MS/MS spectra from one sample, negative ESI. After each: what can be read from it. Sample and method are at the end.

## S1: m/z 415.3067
- Large: 59.014 [C2H3O2-]
Call: Composition C23H43O6-; not identified further. Confidence 0.91. CE 27.5.

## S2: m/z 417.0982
- Large: 226.027; 241.051 [C14H9O4-]; 253.014; 370.048; 417.098 [C24H17O7- (precursor)]
- Medium: 342.054; 385.072 [C23H13O6-]; 403.082 [C23H15O7-]
- Small: 209.024; 241.026; 241.075; 369.039; 371.056; 374.043; 402.038
Call: Tentative composition C24H17O7-. Confidence 0.81. CE 27.5.

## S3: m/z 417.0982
- Large: 241.051 [C14H9O4-]; 417.098 [C24H17O7- (precursor)]
- Medium: 173.061 [C11H9O2-]; 197.061 [C13H9O2-]
- Small: 199.041; 217.052
Call: C24H17O7-; most likely C24H18O7 as [M-H]-. No structure assigned. Confidence 0.93. CE 27.5.

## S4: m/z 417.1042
- Large: 123.045 [C7H7O2-]; 193.051 [C10H9O4-]; 417.103 [C17H21O12- (precursor)]
- Medium: 59.014 [C2H3O2-]; 71.014 [C3H3O2-]; 87.009 [C3H3O3-]; 89.024 [C3H5O3-]; 149.061 [C9H9O2-]; 165.056 [C9H9O3-]; 195.030 [C9H7O5-]; 357.084 [C15H17O10-]
- Small: 101.024 [C4H5O3-]; 113.024 [C5H5O3-]; 119.035; 211.061; 255.051 [C11H11O7-]
Call: Composition C17H21O12-; not identified further. Confidence 1.00. CE 27.5.

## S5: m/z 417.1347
- Large: 417.135 [C25H21O6- (precursor)]
- Medium: 121.029 [C7H5O2-]; 226.064 [C14H10O3-•]; 241.051 [C14H9O4-]; 356.106 [C23H16O4-•]; 357.113 [C23H17O4-]
- Small: 59.014 [C2H3O2-]; 69.035 [C4H5O-]; 89.024 [C3H5O3-]; 93.034 [C6H5O-]; 225.055 [C14H9O3-]; 239.071 [C15H11O3-]; 258.053; 263.073; 295.097; 339.103 [C23H15O3-]; 369.114 [C24H17O4-]; 387.121
Call: Composition C25H21O6-; not identified further. Confidence 0.94. CE 27.5.

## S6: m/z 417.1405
- Large: 59.014 [C2H3O2-]; 167.071 [C9H11O3-]; 193.087 [C11H13O3-]; 237.077 [C12H13O5-]
- Medium: 71.014 [C3H3O2-]; 85.030 [C4H5O2-]; 89.024 [C3H5O3-]; 101.024 [C4H5O3-]; 113.024 [C5H5O3-]; 417.137 [C18H25O11- (precursor)]
- Small: 73.029; 119.035 [C4H7O4-]; 237.100
Call: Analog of Geniposidic acid (O=C(O)C1=COC(OC2OC(CO)C(O)C(O)C2O)C2C(CO)=CCC12); mass difference +44.0262, +C2H4O. 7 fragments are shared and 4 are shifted. Formula C18H26O11, [M-H]-. The formula is firmer than the structure. CE 27.5.

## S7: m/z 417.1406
- Large: 179.071 [C10H11O3-]; 255.088 [C12H15O6-]; 417.142 [C18H25O11- (precursor)]
- Medium: 123.046 [C7H7O2-]; 136.053; 164.048 [C9H8O3-•]; 193.088 [C11H13O3-]; 210.054 [C10H10O5-•]; 211.061 [C10H11O5-]; 211.098 [C11H15O4-]; 237.077 [C12H13O5-]; 373.116
- Small: 72.993; 101.025 [C4H5O3-]; 137.024; 163.040; 181.087 [C10H13O3-]; 191.072 [C11H11O3-]
Call: C18H25O11-; most likely C18H26O11 as [M-H]-. No structure assigned. Confidence 1.00. CE 27.5.

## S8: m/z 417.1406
- Large: 179.071 [C10H11O3-]; 255.088 [C12H15O6-]; 417.142 [C18H25O11- (precursor)]
- Medium: 123.046 [C7H7O2-]; 136.053; 164.048 [C9H8O3-•]; 193.088 [C11H13O3-]; 210.054 [C10H10O5-•]; 211.061 [C10H11O5-]; 211.098 [C11H15O4-]; 237.077 [C12H13O5-]; 373.116
- Small: 72.993; 101.025 [C4H5O3-]; 137.024; 163.040; 181.087 [C10H13O3-]; 191.072 [C11H11O3-]
Call: C18H25O11-; most likely C18H26O11 as [M-H]-. No structure assigned. Confidence 1.00. CE 27.5.

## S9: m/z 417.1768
- Large: 417.177 [C19H29O10- (precursor)]
- Medium: 59.014 [C2H3O2-]; 71.014 [C3H3O2-]; 73.030 [C3H5O2-]; 85.029 [C4H5O2-]; 89.024 [C3H5O3-]; 101.024 [C4H5O3-]; 113.024 [C5H5O3-]
- Small: 55.019; 57.034; 83.014 [C4H3O2-]; 95.014 [C5H3O2-]; 99.009; 119.035 [C4H7O4-]; 175.112; 177.019 [C9H5O4-]; 193.124 [C12H17O2-]; 211.133 [C12H19O3-]
Call: C19H29O10-; most likely C19H30O10 as [M-H]-. No structure assigned. Confidence 0.97. CE 27.5.

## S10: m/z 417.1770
- Large: 417.178 [C19H29O10- (precursor)]
- Medium: 59.014 [C2H3O2-]; 71.014 [C3H3O2-]; 73.030 [C3H5O2-]; 83.014 [C4H3O2-]; 85.030 [C4H5O2-]; 87.009 [C3H3O3-]; 89.025 [C3H5O3-]; 101.024 [C4H5O3-]; 111.009 [C5H3O3-]; 113.025 [C5H5O3-]; 137.024 [C7H5O3-]; 207.102 [C12H15O3-]; 240.101 [C12H16O5-•]; 255.124 [C13H19O5-]; 399.167 [C19H27O9-]
- Small: 237.114 [C13H17O4-]; 369.157
Call: C19H29O10-; most likely C19H30O10 as [M-H]-. No structure assigned. Confidence 0.99. CE 27.5.

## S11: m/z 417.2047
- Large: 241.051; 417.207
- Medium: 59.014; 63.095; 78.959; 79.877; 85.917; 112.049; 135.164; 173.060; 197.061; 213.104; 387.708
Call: Not annotated. CE 27.5.

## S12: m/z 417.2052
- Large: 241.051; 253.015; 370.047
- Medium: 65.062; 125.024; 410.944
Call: No confident match or formula. CE 27.5.

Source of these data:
Source given for the study: Taxus wallichiana var. chinensis
Instrument: Q Exactive
Study: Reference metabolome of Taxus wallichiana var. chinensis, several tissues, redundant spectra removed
